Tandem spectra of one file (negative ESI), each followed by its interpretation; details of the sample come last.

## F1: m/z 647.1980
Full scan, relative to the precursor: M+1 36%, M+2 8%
83.0139   251 <C4H3O2-> | 108.0217   223 <C6H4O2-•> | 109.0296   687 <C6H5O2-> | 123.0453   283 <C7H7O2-> | 125.0246   435 <C6H5O3-> | 139.0404   197 <C7H7O3-> | 145.0298   220 <C9H5O2-> | 148.0530   312 <C9H8O2-•> | 149.0243   267 <C8H5O3-> | 159.0451   334 <C10H7O2-> |
161.0249   427 <C9H5O3-> | 161.0607   296 <C10H9O2-> | 163.0405   281 <C9H7O3-> | 187.0407   237 <C11H7O3-> | 205.0505   266 <C11H9O4-> | 285.0771   285 <C16H13O5-> | 287.0930   236 <C16H15O5-> | 289.0728   405 <C15H13O6-> | 325.0713   253 <C18H13O6-> | 393.1373   204 |
437.1234   999 <C24H21O8-> | 449.1238   545 <C25H21O8->
Result: Likely formula C31H36O15 ([M-H]-, ion C31H35O15-). tR 4.5 min. CE 60.

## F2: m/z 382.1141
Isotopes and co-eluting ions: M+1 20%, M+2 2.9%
59.0139   198 <C2H3O2-> | 71.0139   99 <C3H3O2-> | 75.0088   195 <C2H3O3-> | 85.0294   32 | 87.0089   126 <C3H3O3-> | 89.0246   33 | 101.0246   30 | 115.0554   137 <C9H7-> | 116.0508   66 <C8H6N-> | 129.0587   41 |
130.0664   250 <C9H8N-> | 132.0456   482 <C8H6NO-> | 158.0612   999 <C10H8NO-> | 174.0566   36 | 202.0514   402 <C11H8NO3-> | 220.0626   60 <C11H10NO4-> | 237.0610   63 <C8H13O8-> | 249.0622   58 <C9H13O8-> | 382.1160   81 <C17H20NO9- (precursor)>
Result: Likely formula C17H21NO9 ([M-H]-, ion C17H20NO9-). tR 4.3 min. CE 60.
Chance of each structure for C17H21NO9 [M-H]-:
  O=C(O)C(Cc1c[nH]c2ccc(O)cc12)OC1OC(CO)C(O)C(O)C1O (in silico): 9%
  O=C(O)C(CC1C(=O)Nc2ccccc21)OC1OC(CO)C(O)C(O)C1O (in silico): 3%
  other: 88%

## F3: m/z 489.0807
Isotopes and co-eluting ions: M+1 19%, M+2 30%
78.0111   47 | 88.9654   37 | 107.0140   162 | 123.0088   240 | 124.0167   618 <C6H4O3-•> | 125.0243   365 <C6H5O3-> | 131.8578   47 | 139.0406   62 <C7H7O3-> | 169.0148   248 <C7H5O5-> | 240.8045   51 |
275.8931   51 | 313.0583   162 | 343.1212   50 | 453.1047   999 <C20H21O12- (HCl lost)>
Result: Likely formula C20H22O12 ([M+Cl]-, ion C20H22ClO12-). Class: Organooxygen compounds. tR 4.4 min. CE 60.
Chance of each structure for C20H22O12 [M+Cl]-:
  COc1cc(OC2OC(COC(=O)c3cc(O)c(O)c(O)c3)C(O)C(O)C2O)ccc1O: 6%
  COc1cc(O)ccc1OC1OC(COC(=O)c2cc(O)c(O)c(O)c2)C(O)C(O)C1O: 4%
  other: 90%

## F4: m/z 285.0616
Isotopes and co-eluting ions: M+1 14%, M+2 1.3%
108.0218   218 <C6H4O2-•> | 109.0296   999 <C6H5O2-> | 152.0116   68 | 153.0195   423 <C7H5O4-> | 285.0620   182 <C12H13O8- (precursor)>
Result: Likely formula C12H14O8 ([M-H]-, ion C12H13O8-). tR 4.3 min. CE 60.
Chance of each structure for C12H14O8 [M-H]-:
  O=C(O)c1ccc(OC2OCC(O)C(O)C2O)c(O)c1 (in silico): 14%
  O=C(O)c1ccc(O)c(OC2OCC(O)C(O)C2O)c1: 10%
  Dihydrobenzoic acid pentose, O=C(OC1OCC(O)C(O)C1O)c1ccc(O)c(O)c1: 8%
  other: 68%

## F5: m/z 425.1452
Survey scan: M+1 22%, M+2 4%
59.0139   53 <C2H3O2-> | 67.0190   204 <C4H3O-> | 95.0142   58 <C5H3O2-> | 109.0296   353 <C6H5O2-> | 125.0245   97 <C6H5O3-> | 136.0168   77 | 137.0246   999 <C7H5O3-> | 138.0322   249 <C7H6O3-•> | 146.0378   89 | 150.0325   62 |
151.0402   66 <C8H7O3-> | 152.0120   516 <C7H4O4-•> | 153.0193   103 <C7H5O4-> | 165.0194   912 <C8H5O4-> | 166.0273   891 <C8H6O4-•> | 167.0353   466 <C8H7O4-> | 179.0353   110 <C9H7O4-> | 179.0718   144 <C10H11O3-> | 180.0429   172 <C9H8O4-•> | 181.0509   857 <C9H9O4-> |
228.0645   93 | 289.0717   103 <C15H13O6->
Result: Composition C20H25O10-; not identified further. tR 4.4 min. CE 60.

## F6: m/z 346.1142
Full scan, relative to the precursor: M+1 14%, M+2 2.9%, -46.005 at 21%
68.0143   38 | 123.0325   119 <C6H5NO2-•> | 138.0561   999 <C7H8NO2-> | 180.0673   45 <C9H10NO3-> | 300.1094   203 <C13H18NO7- (CH2O2 lost)>
Result: Composition C14H20NO9-; not identified further. tR 4.5 min. CE 60.

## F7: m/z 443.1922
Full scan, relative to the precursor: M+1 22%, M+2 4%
55.0187   37 | 57.0345   32 | 59.0139   999 <C2H3O2-> | 71.0139   526 <C3H3O2-> | 73.0296   68 <C3H5O2-> | 83.0140   82 <C4H3O2-> | 85.0296   172 <C4H5O2-> | 89.0245   227 <C3H5O3-> | 95.0137   36 | 101.0245   311 <C4H5O3-> |
113.0246   132 <C5H5O3-> | 119.0351   130 <C4H7O4-> | 121.0659   34 | 161.0454   31 | 443.1929   729 <C21H31O10- (precursor)>
Result: Likely formula C21H32O10 ([M-H]-, ion C21H31O10-). Class: Prenol lipids. tR 4.4 min. CE 60.
Chance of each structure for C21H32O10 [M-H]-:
  dihydrophaseic acid 4-O-glucoside, CC(C=CC1(O)C2(C)COC1(C)CC(OC1OC(CO)C(O)C(O)C1O)C2)=CC(=O)O: 16%
  other: 84%

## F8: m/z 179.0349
59.0139   244 | 71.0139   176 | 89.0246   61 | 89.0397   36 <C7H5- (C2H2O4 lost)> | 107.0502   45 <C7H7O- (C2O3 lost)> | 134.0374   229 <C8H6O2-•> | 135.0453   999 <C8H7O2- (CO2 lost)> | 179.0354   135 <C9H7O4- (precursor)>
Result: Tentative: Caffeic acid (C9H8O4, [M-H]-), O=C(O)C=Cc1ccc(O)c(O)c1, or a close isomer. tR 4.4 min. CE 60.

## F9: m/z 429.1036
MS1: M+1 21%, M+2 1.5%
59.0139   223 <C2H3O2-> | 71.0139   230 <C3H3O2-> | 73.0295   101 <C3H5O2-> | 78.0112   200 | 85.0296   170 <C4H5O2-> | 101.0245   153 <C4H5O3-> | 107.0139   391 | 115.0400   70 <C5H7O3-> | 123.0088   462 | 124.0167   987 <C6H4O3-•> |
125.0245   706 <C6H5O3-> | 151.0035   228 | 161.0457   91 <C6H9O5-> | 168.0062   137 <C7H4O5-•> | 169.0144   576 <C7H5O5-> | 211.0253   87 <C9H7O6-> | 271.0469   275 <C11H11O8-> | 277.0928   74 <C11H17O8-> | 313.0578   123 | 385.1140   999 <C17H21O10- (CO2 lost)> |
411.0942   148 <C18H19O11- (H2O lost)> | 429.1052   315 <C18H21O12- (precursor)>
Result: Likely formula C18H22O12 ([M-H]-, ion C18H21O12-). tR 4.5 min. CE 60.

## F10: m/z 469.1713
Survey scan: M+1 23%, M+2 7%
67.0191   101 <C4H3O-> | 109.0294   135 <C6H5O2-> | 136.0167   54 | 137.0246   605 <C7H5O3-> | 164.0118   38 | 165.0195   999 <C8H5O4-> | 179.0353   142 <C9H7O4-> | 180.0430   289 <C9H8O4-•> | 195.0664   624 <C10H11O4-> | 210.0543   55 |
225.0769   110 <C11H13O5-> | 361.1314   47
Result: Likely formula C22H30O11 ([M-H]-, ion C22H29O11-). tR 4.3 min. CE 60.
Chance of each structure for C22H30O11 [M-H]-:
  COc1cc(C(O)C(CO)Oc2c(OC)cc(C(O)C(O)CO)cc2OC)cc(OC)c1O (in silico): 19%
  other: 81%

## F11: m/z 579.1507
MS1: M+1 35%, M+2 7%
57.0346   153 <C3H5O-> | 69.0346   149 <C4H5O-> | 81.0346   143 <C5H5O-> | 83.0140   312 <C4H3O2-> | 93.0345   165 <C6H5O-> | 95.0504   118 <C6H7O-> | 97.0298   192 <C5H5O2-> | 109.0296   743 <C6H5O2-> | 121.0298   155 <C7H5O2-> | 123.0452   494 <C7H7O2-> |
125.0245   541 <C6H5O3-> | 137.0245   655 <C7H5O3-> | 139.0404   150 <C7H7O3-> | 149.0245   203 <C8H5O3-> | 149.0611   120 <C9H9O2-> | 151.0399   260 <C8H7O3-> | 161.0613   119 <C10H9O2-> | 203.0723   137 <C12H11O3-> | 205.0509   169 <C11H9O4-> | 245.0817   311 <C14H13O4-> |
289.0723   999 <C15H13O6-> | 331.0829   123 <C17H15O7->
Result: Composition C30H27O12-; not identified further. tR 4.4 min. CE 60.

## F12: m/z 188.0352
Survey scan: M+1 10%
144.0456   999 <C9H6NO- (CO2 lost)>
Result: Likely formula C10H7NO3 ([M-H]-, ion C10H6NO3-). tR 4.2 min. CE 60.
Chance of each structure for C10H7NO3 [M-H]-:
  Kynurenic acid, O=C(O)c1cc(=O)c2ccccc2[nH]1: 32%
  5-phenyl-1,2-oxazole-4-carboxylic acid, O=C(O)c1cnoc1-c1ccccc1: 14%
  5-phenyl-1,2-oxazole-3-carboxylic acid, O=C(O)c1cc(-c2ccccc2)on1: 5%
  other: 49%

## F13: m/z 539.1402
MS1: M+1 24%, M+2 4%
68.9958   103 | 69.0347   64 <C4H5O-> | 71.0138   54 <C3H3O2-> | 79.0191   80 <C5H3O-> | 107.0140   369 | 109.0296   59 <C6H5O2-> | 123.0090   184 | 124.0167   273 <C6H4O3-•> | 125.0245   999 <C6H5O3-> | 137.0247   174 <C7H5O3-> |
165.0194   278 <C8H5O4-> | 169.0144   740 <C7H5O5-> | 175.0757   76 <C11H11O2-> | 177.0211   61 | 180.0436   144 <C9H8O4-•> | 192.0431   99 | 195.0663   81 <C10H11O4-> | 225.0775   105 <C11H13O5-> | 241.0349   71 <C10H9O7-> | 312.7511   54 |
313.0564   889 <C13H13O9-> | 521.1307   178 <C24H25O13- (H2O lost)>
Result: Likely formula C24H28O14 ([M-H]-, ion C24H27O14-). tR 4.4 min. CE 60.

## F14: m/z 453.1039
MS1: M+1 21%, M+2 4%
71.0139   44 <C3H3O2-> | 78.0112   94 | 79.0189   35 | 95.0139   53 <C5H3O2-> | 107.0139   209 | 123.0089   290 | 124.0167   999 <C6H4O3-•> | 125.0245   486 <C6H5O3-> | 139.0401   87 <C7H7O3-> | 151.0039   68 |
168.0063   61 | 169.0145   303 <C7H5O5-> | 183.0301   70 <C8H7O5-> | 285.0620   44 <C12H13O8-> | 313.0570   147 <C13H13O9-> | 327.0723   65 <C14H15O9-> | 453.1043   521 <C20H21O12- (precursor)>
Result: Composition C20H21O12-; not identified further. tR 4.3 min. CE 60.

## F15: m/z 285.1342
108.0218   227 <C6H4O2-•> | 109.0296   999 <C6H5O2-> | 152.0117   69 | 153.0195   402 <C7H5O4->
Result: Composition C14H21O6-; not identified further. tR 4.3 min. CE 60.

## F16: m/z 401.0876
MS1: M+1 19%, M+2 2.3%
57.0346   88 <C3H5O-> | 83.0140   218 <C4H3O2-> | 93.0347   187 <C6H5O-> | 95.0503   125 <C6H7O-> | 97.0297   120 <C5H5O2-> | 108.0218   89 | 109.0296   779 <C6H5O2-> | 121.0297   104 <C7H5O2-> | 122.0375   134 <C7H6O2-•> | 123.0453   511 <C7H7O2-> |
125.0244   260 <C6H5O3-> | 137.0246   469 <C7H5O3-> | 139.0404   103 <C7H7O3-> | 149.0243   262 <C8H5O3-> | 151.0405   228 <C8H7O3-> | 179.0360   117 <C9H7O4-> | 203.0725   181 | 205.0507   140 <C11H9O4-> | 215.0718   129 <C13H11O3-> | 245.0818   373 <C14H13O4-> |
289.0721   999 <C15H13O6-> | 301.0714   211 <C16H13O6->
Result: Likely formula C20H18O9 ([M-H]-, ion C20H17O9-). Class: Flavonoids. tR 4.5 min. CE 60.

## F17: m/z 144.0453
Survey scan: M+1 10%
65.9986   19 <C3NO- (C6H6 lost)> | 102.0350   23 <C7H4N- (C2H2O lost)> | 116.0507   18 <C8H6N- (CO lost)> | 144.0456   999 <C9H6NO- (precursor)>
Result: Likely formula C9H7NO ([M-H]-, ion C9H6NO-). tR 4.3 min. CE 60.
Chance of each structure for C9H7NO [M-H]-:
  Benzoylacetonitrile, N#CCC(=O)c1ccccc1: 29%
  4-Hydroxyquinoline, Oc1ccnc2ccccc12: 10%
  other: 61%

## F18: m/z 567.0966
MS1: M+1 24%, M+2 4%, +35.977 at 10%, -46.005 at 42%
68.9958   793 <CF3-> | 69.0345   32 | 78.0112   31 | 95.0143   31 | 107.0140   118 | 112.9858   200 <C2F3O2-> | 123.0088   191 | 124.0167   615 <C6H4O3-•> | 125.0244   321 <C6H5O3-> | 139.0398   51 <C7H7O3-> |
151.0041   55 | 168.0064   42 | 169.0146   195 | 285.0604   37 | 313.0575   62 | 327.0739   43 | 453.1046   999
Result: Composition C22H22F3O14-; not identified further. Class: Organooxygen compounds. This ion alone may not settle the call. tR 4.3 min. CE 60.

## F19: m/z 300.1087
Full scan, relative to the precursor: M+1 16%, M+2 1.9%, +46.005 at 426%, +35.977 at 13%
59.0140   43 <C2H3O2-> | 68.0142   52 <C3H2NO-> | 122.0250   44 <C6H4NO2-> | 123.0327   148 <C6H5NO2-•> | 138.0562   999 <C7H8NO2-> | 180.0667   64 <C9H10NO3-> | 300.1091   35 <C13H18NO7- (precursor)>
Result: Composition C13H18NO7-; not identified further. tR 4.5 min. CE 60.

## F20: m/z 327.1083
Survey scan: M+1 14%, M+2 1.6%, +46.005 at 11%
59.0139   389 <C2H3O2-> | 93.0346   156 <C6H5O-> | 121.0659   114 <C8H9O-> | 149.0244   40 | 165.0558   999 <C9H9O3->
Result: Likely formula C15H20O8 ([M-H]-, ion C15H19O8-). tR 4.2 min. CE 60.

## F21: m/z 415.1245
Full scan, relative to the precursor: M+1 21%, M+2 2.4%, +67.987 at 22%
59.0138   319 <C2H3O2-> | 67.0190   99 <C4H3O-> | 68.9982   94 <C3HO2-> | 71.0139   450 <C3H3O2-> | 85.0296   420 <C4H5O2-> | 86.0009   61 | 87.0089   175 <C3H3O3-> | 95.0140   99 <C5H3O2-> | 95.0504   69 <C6H7O-> | 107.0503   543 <C7H7O-> |
113.0245   375 <C5H5O3-> | 121.0299   62 <C7H5O2-> | 123.0452   285 <C7H7O2-> | 132.0219   76 | 133.0296   466 <C8H5O2-> | 151.0401   999 <C8H7O3-> | 205.0721   98 <C8H13O6-> | 231.0513   65 <C9H11O7-> | 249.0616   174 <C9H13O8-> | 263.0780   314 <C10H15O8-> |
281.0878   396 <C10H17O9-> | 415.1262   192 <C18H23O11- (precursor)>
Result: Composition C18H23O11-; not identified further. tR 4.5 min. CE 60.

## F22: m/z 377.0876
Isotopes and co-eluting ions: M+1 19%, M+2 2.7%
72.9930   141 <C2HO3-> | 81.0346   191 <C5H5O-> | 83.0139   246 <C4H3O2-> | 83.0503   171 <C5H7O-> | 85.0294   122 <C4H5O2-> | 93.0346   122 <C6H5O-> | 95.0504   193 <C6H7O-> | 109.0295   609 <C6H5O2-> | 121.0297   203 <C7H5O2-> | 122.0376   196 <C7H6O2-•> |
123.0454   999 <C7H7O2-> | 127.0403   140 <C6H7O3-> | 135.0453   236 <C8H7O2-> | 144.0457   197 | 149.0248   142 <C8H5O3-> | 151.0400   348 <C8H7O3-> | 163.0402   305 <C9H7O3-> | 205.0510   196 <C11H9O4-> | 315.0893   187 | 331.0837   224 |
359.0773   465 <C18H15O8- (H2O lost)> | 377.0871   490 <C18H17O9- (precursor)>
Result: Composition C18H17O9-; not identified further. tR 4.3 min. CE 60.

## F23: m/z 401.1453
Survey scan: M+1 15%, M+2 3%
59.0139   766 <C2H3O2-> | 84.0440   62 | 121.0295   362 <C7H5O2-> | 125.0242   82 <C6H5O3-> | 131.0083   66 | 162.0689   87 | 164.0474   76 | 179.0713   706 <C10H11O3-> | 239.0925   999 <C12H15O5-> | 364.7465   95
Result: Likely formula C18H26O10 ([M-H]-, ion C18H25O10-). tR 4.4 min. CE 60.

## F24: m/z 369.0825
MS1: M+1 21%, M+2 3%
55.0189   87 <C3H3O-> | 57.0346   259 <C3H5O-> | 59.0139   54 <C2H3O2-> | 67.0189   45 <C4H3O-> | 71.0139   123 <C3H3O2-> | 72.9932   45 <C2HO3-> | 73.0294   46 <C3H5O2-> | 83.0140   160 <C4H3O2-> | 85.0296   999 <C4H5O2-> | 101.0243   95 <C4H5O3-> |
111.0088   240 <C5H3O3-> | 117.0349   43 <C8H5O-> | 119.0502   234 <C8H7O-> | 129.0195   232 <C5H5O4-> | 163.0405   94 <C9H7O3-> | 205.0350   140 <C7H9O7-> | 223.0462   181 <C7H11O8->
Result: Likely formula C16H18O10 ([M-H]-, ion C16H17O10-). tR 4.3 min. CE 60.
Chance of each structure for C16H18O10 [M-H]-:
  COC(C(O)C(=O)O)C(O)C(OC(=O)C=Cc1ccc(O)cc1)C(=O)O (in silico): 9%
  COC(C(OC(=O)C=Cc1ccc(O)cc1)C(=O)O)C(O)C(O)C(=O)O (in silico): 4%
  other: 87%

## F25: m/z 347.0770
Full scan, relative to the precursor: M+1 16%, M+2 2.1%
71.0503   274 <C4H7O-> | 83.0137   121 <C4H3O2-> | 93.0346   172 <C6H5O-> | 95.0503   215 <C6H7O-> | 97.0296   350 <C5H5O2-> | 109.0296   964 <C6H5O2-> | 111.0453   205 <C6H7O2-> | 121.0295   148 <C7H5O2-> | 122.0372   208 <C7H6O2-•> | 123.0453   999 <C7H7O2-> |
135.0454   155 <C8H7O2-> | 139.0401   395 <C7H7O3-> | 149.0246   139 <C8H5O3-> | 151.0401   478 <C8H7O3-> | 179.0354   138 <C9H7O4-> | 193.0510   147 <C10H9O4-> | 205.0512   124 <C11H9O4-> | 217.0873   154 <C13H13O3-> | 259.0977   421 <C15H15O4- (C2O4 lost)> | 303.0878   394 <C16H15O6- (CO2 lost)> |
329.0668   183 <C17H13O7- (H2O lost)> | 347.0784   286 <C17H15O8- (precursor)>
Result: Composition C17H15O8-; not identified further. Class: Flavonoids. tR 4.5 min. CE 60.

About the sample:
Organism or sample type: Quercus ilex
Instrument: Thermo Q Exactive Orbitrap
Method: negative mode
Treatment: control (watered, not inoculated)
Time: day 12
Material: leaf
This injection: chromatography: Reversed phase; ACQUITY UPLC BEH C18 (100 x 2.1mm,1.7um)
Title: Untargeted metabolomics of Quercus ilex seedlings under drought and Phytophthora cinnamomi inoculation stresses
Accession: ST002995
